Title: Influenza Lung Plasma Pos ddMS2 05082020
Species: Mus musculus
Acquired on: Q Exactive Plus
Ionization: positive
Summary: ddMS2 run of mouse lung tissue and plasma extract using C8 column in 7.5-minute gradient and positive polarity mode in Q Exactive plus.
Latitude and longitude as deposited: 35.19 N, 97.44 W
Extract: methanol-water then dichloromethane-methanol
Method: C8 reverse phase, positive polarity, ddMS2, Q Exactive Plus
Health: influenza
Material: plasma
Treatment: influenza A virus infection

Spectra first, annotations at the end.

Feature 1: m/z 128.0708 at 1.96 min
82.0659|100.0 <C5H8N+>;
128.0711|84.6 <C6H10NO2+ precursor>;
100.0764|13.7 <C5H10NO+>;
57.0457|12.7;
55.0551|10.2 <C4H7+>;
110.0604|7.9 <C6H8NO+>;
86.0068|5.7;
86.0608|5.4 <C4H8NO+>
Feature 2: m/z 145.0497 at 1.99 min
99.0447|100.0 <C5H7O2+>;
122.0197|63.0;
71.0500|29.1 <C4H7O+>;
127.0394|25.0 <C6H7O3+>;
145.0500|16.7 <C6H9O4+ precursor>;
81.0343|8.3 <C5H5O+>;
97.0082|8.0;
121.9665|7.6;
53.0395|6.0 <C4H5+>;
85.0291|5.9 <C4H5O2+>;
84.9605|5.7;
55.0187|5.1 <C3H3O+>;
57.0344|4.6 <C3H5O+>
Feature 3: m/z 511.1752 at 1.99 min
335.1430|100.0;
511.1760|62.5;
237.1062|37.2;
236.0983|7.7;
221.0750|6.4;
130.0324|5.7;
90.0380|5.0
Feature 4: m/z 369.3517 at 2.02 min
369.3522|100.0 <C27H45+ precursor>;
147.1172|44.7 <C11H15+>;
95.0862|38.5 <C7H11+>;
81.0706|38.5 <C6H9+>;
161.1329|34.0 <C12H17+>;
109.1017|33.2 <C8H13+>;
135.1173|24.3 <C10H15+>;
105.0704|22.4 <C8H9+>;
93.0705|17.3 <C7H9+>;
67.0550|17.1 <C5H7+>;
119.0861|17.0 <C9H11+>;
133.1015|16.7 <C10H13+>;
83.0863|16.4 <C6H11+>;
69.0707|15.5 <C5H9+>;
107.0861|14.8 <C8H11+>;
121.1016|12.6 <C9H13+>;
123.1171|11.4 <C9H15+>;
149.1328|11.2 <C11H17+>;
175.1486|11.0 <C13H19+>;
79.0550|10.7 <C6H7+>;
55.0551|10.6 <C4H7+>;
91.0547|10.0 <C7H7+>;
97.1018|8.7 <C7H13+>;
57.0708|8.6 <C4H9+>;
71.0864|8.3 <C5H11+>;
243.2109|7.8;
215.1800|6.8 <C16H23+>;
189.1641|6.7 <C14H21+>
Feature 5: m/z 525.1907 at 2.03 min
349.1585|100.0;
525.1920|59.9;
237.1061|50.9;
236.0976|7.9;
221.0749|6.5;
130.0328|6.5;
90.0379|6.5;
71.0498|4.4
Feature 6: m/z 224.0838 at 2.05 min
125.0157|100.0 <C7H6Cl+>;
207.0576|71.4 <C12H12ClO+>;
179.0627|36.4 <C11H12Cl+>;
224.0841|25.4 <C12H15ClNO+ precursor>;
163.0313|8.5 <C10H8Cl+>;
67.0551|7.2 <C5H7+>;
200.9729|7.2;
155.9753|5.8;
189.0472|5.1 <C12H10Cl+>;
206.0736|5.1 <C12H13ClN+>;
151.0314|5.0 <C9H8Cl+>;
154.0782|4.2;
177.9570|4.1;
165.0107|4.0 <C9H6ClO+>
Feature 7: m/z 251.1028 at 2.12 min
146.0605|100.0 <C9H8NO+>;
174.0555|80.7 <C10H8NO2+>;
120.0450|22.9 <C7H6NO+>;
160.0761|19.5 <C10H10NO+>;
147.0557|15.4 <C8H7N2O+>;
219.0771|13.8;
88.0400|7.9;
132.0447|4.7 <C8H6NO+>;
206.0814|4.7
Feature 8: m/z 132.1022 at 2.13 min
86.0971|100.0 <C5H12N+>;
122.0198|31.1;
99.0039|15.8;
90.0557|4.2 <C3H8NO2+>
Feature 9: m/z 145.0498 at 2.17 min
99.0448|100.0 <C5H7O2+>;
122.0198|100.0;
71.0500|28.9 <C4H7O+>;
127.0395|21.6 <C6H7O3+>;
121.9667|19.1;
145.0502|15.5 <C6H9O4+ precursor>;
97.0085|11.0;
81.0342|9.9 <C5H5O+>;
62.9299|6.4;
53.0396|6.2 <C4H5+>;
85.0290|5.9 <C4H5O2+>;
84.9604|5.6;
55.0188|5.5 <C3H3O+>;
78.9978|4.7;
57.0344|4.5 <C3H5O+>
Feature 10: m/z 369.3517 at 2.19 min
369.3521|100.0 <C27H45+ precursor>;
147.1172|44.0 <C11H15+>;
81.0706|38.5 <C6H9+>;
95.0862|36.7 <C7H11+>;
161.1329|35.7 <C12H17+>;
109.1017|31.0 <C8H13+>;
135.1172|23.2 <C10H15+>;
105.0704|21.3 <C8H9+>;
67.0551|18.9 <C5H7+>;
119.0860|17.2 <C9H11+>;
69.0706|17.0 <C5H9+>;
83.0862|16.5 <C6H11+>;
93.0705|16.3 <C7H9+>;
133.1017|15.2 <C10H13+>;
107.0861|14.4 <C8H11+>;
175.1484|13.4 <C13H19+>;
149.1330|12.8 <C11H17+>;
121.1016|12.8 <C9H13+>;
91.0549|12.3 <C7H7+>;
123.1173|11.9 <C9H15+>;
79.0549|10.5 <C6H7+>;
57.0708|10.3 <C4H9+>;
55.0551|9.7 <C4H7+>;
97.1017|9.1 <C7H13+>;
71.0864|9.0 <C5H11+>;
215.1801|6.8 <C16H23+>;
243.2121|6.0 <C18H27+>;
203.1802|5.5 <C15H23+>
Feature 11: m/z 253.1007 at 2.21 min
253.1010|100.0 <C12H17N2O2S+ precursor>;
147.0920|77.1 <C9H11N2+>;
181.0798|23.3 <C9H13N2S+>;
164.0532|12.3 <C9H10NS+>;
132.0686|12.1 <C8H8N2+•>;
130.0656|10.7 <C9H8N+>;
120.0813|10.4 <C8H10N+>;
122.0969|8.6 <C8H12N+>;
103.0549|4.7 <C8H7+>;
105.0704|3.3 <C8H9+>;
73.0292|3.3 <C3H5O2+>
Feature 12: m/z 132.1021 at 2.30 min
86.0971|100.0 <C5H12N+>;
122.0197|12.6;
99.0038|7.0;
69.0708|5.1 <C5H9+>
Feature 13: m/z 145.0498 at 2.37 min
99.0447|100.0 <C5H7O2+>;
122.0197|65.6;
121.9667|36.4;
71.0499|30.3 <C4H7O+>;
127.0394|25.5 <C6H7O3+>;
128.0499|12.6;
62.9299|12.3;
145.0503|11.6 <C6H9O4+ precursor>;
117.0704|10.2;
81.0343|8.1 <C5H5O+>;
97.0082|7.6;
53.0395|5.8 <C4H5+>;
55.0187|5.2 <C3H3O+>;
85.0292|4.6 <C4H5O2+>;
57.0343|4.6 <C3H5O+>;
103.9560|4.3;
115.0547|4.0
Feature 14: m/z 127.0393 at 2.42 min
127.0395|100.0 <C6H7O3+ precursor>;
71.0499|11.4 <C4H7O+>;
55.0188|7.8 <C3H3O+>;
81.0707|6.7;
53.0396|4.5 <C4H5+>;
81.0343|4.2 <C5H5O+>;
57.0708|3.9;
99.0447|3.6 <C5H7O2+>;
85.0655|3.2;
57.0345|2.5 <C3H5O+>;
67.0551|2.1;
85.0292|2.1 <C4H5O2+>;
67.9357|2.0;
109.1019|1.8;
109.0652|1.8;
109.0289|1.5 <C6H5O2+>;
110.0243|1.3;
79.0549|1.2;
100.0766|1.2;
89.0393|1.1;
55.0550|1.1 <C4H7+>;
84.0452|1.1;
69.0706|0.7;
82.0661|0.7;
83.0502|0.7 <C5H7O+>;
85.9466|0.7;
56.0506|0.6
Feature 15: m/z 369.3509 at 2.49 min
369.3529|100.0 <C27H45+ precursor>;
81.0707|47.8 <C6H9+>;
147.1172|47.0 <C11H15+>;
95.0863|43.7 <C7H11+>;
161.1329|33.3 <C12H17+>;
109.1016|33.3 <C8H13+>;
135.1174|28.8 <C10H15+>;
67.0551|25.6 <C5H7+>;
69.0707|22.3 <C5H9+>;
105.0705|22.2 <C8H9+>;
119.0862|18.8 <C9H11+>;
93.0705|18.7 <C7H9+>;
107.0861|18.4 <C8H11+>;
83.0862|16.2 <C6H11+>;
55.0551|15.6 <C4H7+>;
149.1333|15.5 <C11H17+>;
79.0550|15.0 <C6H7+>;
121.1016|14.7 <C9H13+>;
133.1012|14.6 <C10H13+>;
91.0550|13.5 <C7H7+>;
123.1174|12.6 <C9H15+>;
57.0708|11.3 <C4H9+>;
175.1487|11.2 <C13H19+>;
71.0864|10.4 <C5H11+>;
97.1020|9.2 <C7H13+>;
107.0497|7.9;
215.1807|7.6 <C16H23+>;
243.2120|7.2 <C18H27+>
Feature 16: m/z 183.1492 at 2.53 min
72.0815|100.0 <C4H10N+>;
100.0762|87.8 <C5H10NO+>;
57.0707|38.3 <C4H9+>;
83.0498|12.4 <C5H7O+>;
156.1385|7.5 <C9H18NO+>;
55.0551|6.6 <C4H7+>
Feature 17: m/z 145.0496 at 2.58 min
99.0448|100.0 <C5H7O2+>;
121.9666|53.4;
71.0500|26.3 <C4H7O+>;
127.0394|25.0 <C6H7O3+>;
122.0196|20.0;
62.9300|16.3;
145.0499|11.1 <C6H9O4+ precursor>;
103.9562|8.8;
117.0705|8.4;
85.0292|7.1 <C4H5O2+>;
81.0342|5.9 <C5H5O+>;
53.0395|5.7 <C4H5+>;
55.0187|4.7 <C3H3O+>;
57.0344|4.1 <C3H5O+>
Feature 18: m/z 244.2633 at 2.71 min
244.2638|100.0 <C15H34NO+ precursor>;
57.0708|23.4 <C4H9+>;
62.0609|20.0 <C2H8NO+>;
71.0863|13.9 <C5H11+>;
85.1019|6.6 <C6H13+>
Feature 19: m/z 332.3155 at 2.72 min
332.3164|100.0 <C19H42NO3+ precursor>;
88.0764|35.2 <C4H10NO+>;
270.2796|15.7 <C17H36NO+>;
70.0659|11.5 <C4H8N+>;
57.0708|10.1 <C4H9+>;
150.1128|6.2;
71.0863|5.7 <C5H11+>;
102.0920|4.1 <C5H12NO+>;
85.1019|2.4 <C6H13+>;
132.1022|1.7 <C6H14NO2+>
Feature 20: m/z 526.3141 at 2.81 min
341.3055|100.0 <C21H41O3+>;
88.0400|73.9 <C3H6NO2+>;
106.0505|31.3 <C3H8NO3+>;
98.9848|30.2 <H4O4P+>;
57.0708|28.5 <C4H9+>;
155.0108|27.3 <C3H8O5P+>;
421.2722|23.8 <C21H42O6P+>;
71.0864|17.7 <C5H11+>;
95.0863|11.9 <C7H11+>;
60.0453|11.4 <C2H6NO+>;
85.1019|10.7 <C6H13+>;
354.3009|9.8 <C21H40NO3+>;
81.0707|8.4 <C6H9+>;
173.0217|7.4 <C3H10O6P+>;
57.0344|6.4 <C3H5O+>;
83.0863|5.8 <C6H11+>;
69.0707|5.5 <C5H9+>;
109.1018|5.4 <C8H13+>;
97.1018|5.2 <C7H13+>;
67.0552|4.7 <C5H7+>
Feature 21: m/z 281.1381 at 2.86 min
135.0809|100.0 <C9H11O+>;
107.0861|80.7 <C8H11+>;
69.0343|54.9 <C4H5O+>;
85.0291|16.5 <C4H5O2+>;
83.0499|15.6 <C5H7O+>;
57.0344|15.3 <C3H5O+>;
129.0552|12.4 <C6H9O3+>;
119.0859|11.8 <C9H11+>;
111.0446|11.1 <C6H7O2+>;
61.0293|10.9 <C2H5O2+>;
81.0342|10.5 <C5H5O+>;
147.0656|10.3 <C6H11O4+>;
91.0549|10.1 <C7H7+>;
55.0551|6.7 <C4H7+>;
105.0705|6.6 <C8H9+>;
91.0396|5.9 <C3H7O3+>;
281.1391|4.8 <C15H21O5+ precursor>;
71.0501|4.3 <C4H7O+>;
57.0707|4.2 <C4H9+>
Feature 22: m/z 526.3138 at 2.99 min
341.3056|100.0 <C21H41O3+>;
88.0400|79.3 <C3H6NO2+>;
98.9848|40.8 <H4O4P+>;
57.0708|37.2 <C4H9+>;
106.0506|33.1 <C3H8NO3+>;
155.0109|29.2 <C3H8O5P+>;
71.0864|26.5 <C5H11+>;
421.2718|20.6 <C21H42O6P+>;
60.0453|16.4 <C2H6NO+>;
95.0863|15.3 <C7H11+>;
85.1020|12.7 <C6H13+>;
354.3007|10.6 <C21H40NO3+>;
81.0707|10.1 <C6H9+>;
67.0551|7.3 <C5H7+>;
57.0345|7.3 <C3H5O+>;
69.0707|7.0 <C5H9+>;
173.0216|6.7 <C3H10O6P+>;
109.1018|6.5 <C8H13+>;
83.0863|6.1 <C6H11+>;
55.0552|5.4 <C4H7+>;
97.1019|5.3 <C7H13+>

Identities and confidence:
1 (128.0708): The ion is C6H10NO2+.
2 (145.0497): The ion is C6H9O4+.
3 (511.1752): No confident match or formula.
4 (369.3517): The ion is C27H45+. Class: Steroids and steroid derivatives.
5 (525.1907): Not annotated.
6 (224.0838): The ion is C12H15ClNO+. Class: Benzene and substituted derivatives.
7 (251.1028): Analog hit: 2-[(2-aminobenzoyl)amino]propanoic acid | CC(NC(=O)c1ccccc1N)C(=O)O | [M+H]+ | delta +42.0106 | +C2H2O. So [M+H]+ of C12H14N2O4. Treat the relationship as a lead only.
8 (132.1022): C6H14NO2+; most likely C6H13NO2 as [M+H]+. No structure assigned. Class: Carboxylic acids and derivatives.
Possible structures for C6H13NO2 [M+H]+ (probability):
  Leucine, CC(C)CC(N)C(=O)O (0.25)
  Isoleucine, CCC(C)C(N)C(=O)O (0.13)
  Norleucine, CCCCC(N)C(=O)O (0.03)
  something else (0.59)
9 (145.0498): The ion is C6H9O4+.
10 (369.3517): The ion is C27H45+. Class: Steroids and steroid derivatives.
11 (253.1007): C12H17N2O2S+; most likely C12H16N2O2S as [M+H]+. No structure assigned. Class: Benzene and substituted derivatives.
Possible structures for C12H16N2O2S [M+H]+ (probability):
  Cc1cccc(C)c1N=C(N)SCCC(=O)O (in silico) (0.17)
  something else (0.83)
12 (132.1021): C6H14NO2+; most likely C6H13NO2 as [M+H]+. No structure assigned. Class: Carboxylic acids and derivatives.
Possible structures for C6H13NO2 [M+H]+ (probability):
  Leucine, CC(C)CC(N)C(=O)O (0.25)
  Isoleucine, CCC(C)C(N)C(=O)O (0.13)
  Norleucine, CCCCC(N)C(=O)O (0.03)
  something else (0.59)
13 (145.0498): The ion is C6H9O4+.
14 (127.0393): The ion is C6H7O3+.
15 (369.3509): Precursor ion composition C27H45+; no structure assigned.
16 (183.1492): The ion is C10H19N2O+.
17 (145.0496): The ion is C6H9O4+.
18 (244.2633): C15H34NO+; most likely C15H33NO as [M+H]+. No structure assigned.
Possible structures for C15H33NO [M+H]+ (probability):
  2-(tridecan-2-ylamino)ethanol, CCCCCCCCCCCC(C)NCCO (0.16)
  something else (0.84)
19 (332.3155): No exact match. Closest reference: Lauryldiethanolamine, CCCCCCCCCCCCN(CCO)CCO ([M+H]+ 274.2741), shifted by +58.0419 (+C3H6O). That gives C19H41NO3 ([M+H]+). The formula is firmer than the structure.
20 (526.3141): [M+H]+ of LPS 18:0, C24H48NO9P.
21 (281.1381): The ion is C15H21O5+.
Possible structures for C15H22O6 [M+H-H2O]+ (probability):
  Cc1ccc(C2OC(CO)C(O)C(C(O)CO)O2)cc1C (0.27)
  Cc1ccc(C2OCC(O)C(C(O)C(O)CO)O2)cc1C (0.09)
  Cc1ccc(C2OCC(O)C(C(O)C(O)CO)O2)c(C)c1 (0.07)
  something else (0.57)
22 (526.3138): [M+H]+ of LPS 18:0, C24H48NO9P.
